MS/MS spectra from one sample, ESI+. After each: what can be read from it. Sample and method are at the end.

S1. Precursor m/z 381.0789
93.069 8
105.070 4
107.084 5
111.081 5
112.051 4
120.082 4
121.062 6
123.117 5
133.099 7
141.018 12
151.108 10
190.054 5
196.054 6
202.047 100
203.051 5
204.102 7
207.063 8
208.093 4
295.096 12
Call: Likely formula C15H18O10 ([M+Na]+, ion C15H18NaO10+). Another ion of the same compound would help confirm this. (p = 0.93). It comes off at 1.3 min.
Assigned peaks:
- 93.069 C7H9+
- 105.070 C8H9+
- 111.081 C7H11O+
- 121.062 C6H10NaO+
- 141.018 C6H5O4+
- 202.047 C8H10O6+•
- 207.063 C11H11O4+

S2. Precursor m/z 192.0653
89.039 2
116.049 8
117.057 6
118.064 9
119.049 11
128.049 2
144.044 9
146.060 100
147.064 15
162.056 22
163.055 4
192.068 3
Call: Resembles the [M+H]+ spectrum of 1-Methylindole-3-carboxylic acid (Cn1cc(C(=O)O)c2ccccc21, m/z 176.0706); the precursor differs by +O. Formula C10H9NO3, [M+H]+. Most simply an extra oxygen (hydroxylated or oxidized form), position undetermined. Treat the relationship as a lead only. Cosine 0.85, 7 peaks. It comes off at 1.4 min.
Assigned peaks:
- 116.049 C8H6N+
- 118.064 C8H8N+
- 128.049 C9H6N+
- 144.044 C9H6NO+
- 146.060 C9H8NO+

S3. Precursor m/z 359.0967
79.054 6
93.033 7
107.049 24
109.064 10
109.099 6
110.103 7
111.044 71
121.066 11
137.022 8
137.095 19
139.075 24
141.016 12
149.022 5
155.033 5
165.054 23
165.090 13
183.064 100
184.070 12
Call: Likely formula C15H18O10 ([M+H]+, ion C15H19O10+). Class: Tannins. (p = 0.96). It comes off at 1.9 min.
Assigned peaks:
- 79.054 C6H7+
- 93.033 C6H5O+
- 107.049 C7H7O+
- 109.064 C7H9O+
- 111.044 C6H7O2+
- 137.022 C7H5O3+
- 137.095 C9H13O+
- 139.075 C8H11O2+
- 155.033 C7H7O4+
- 165.054 C9H9O3+
- 165.090 C10H13O2+
- 183.064 C9H11O4+

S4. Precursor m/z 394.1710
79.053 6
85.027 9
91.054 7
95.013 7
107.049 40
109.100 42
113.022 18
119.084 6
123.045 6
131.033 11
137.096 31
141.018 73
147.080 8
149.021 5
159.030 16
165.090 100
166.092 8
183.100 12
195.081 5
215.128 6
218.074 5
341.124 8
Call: Likely formula C16H24O10 ([M+NH4]+, ion C16H28NO10+). (p = 0.99). It comes off at 2.0 min.
Assigned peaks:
- 79.053 C6H7+
- 85.027 C4H5O2+
- 91.054 C7H7+
- 95.013 C5H3O2+
- 107.049 C7H7O+
- 109.100 C8H13+
- 113.022 C5H5O3+
- 119.084 C9H11+
- 131.033 C5H7O4+
- 137.096 C9H13O+
- 141.018 C6H5O4+
- 147.080 C10H11O+
- 165.090 C10H13O2+
- 183.100 C10H15O3+
- 215.128 C11H19O4+

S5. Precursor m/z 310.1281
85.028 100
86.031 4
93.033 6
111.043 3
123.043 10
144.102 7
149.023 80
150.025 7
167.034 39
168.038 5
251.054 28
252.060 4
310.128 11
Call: The ion is C15H20NO6+. (p = 0.94). It comes off at 2.5 min.
Assigned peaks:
- 85.028 C4H5O2+
- 93.033 C6H5O+
- 123.043 C7H7O2+
- 144.102 C7H14NO2+
- 149.023 C8H5O3+
- 167.034 C8H7O4+
- 251.054 C12H11O6+
- 310.128 C15H20NO6+ (precursor)

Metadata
Organism or sample type: Homo sapiens
Acquired on: maXis
Study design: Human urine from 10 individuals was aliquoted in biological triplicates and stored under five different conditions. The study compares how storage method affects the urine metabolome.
Material: urine
Treatment: storage in fridge for 24 hours
Study: Urine Storage Study 5.16.22
MassIVE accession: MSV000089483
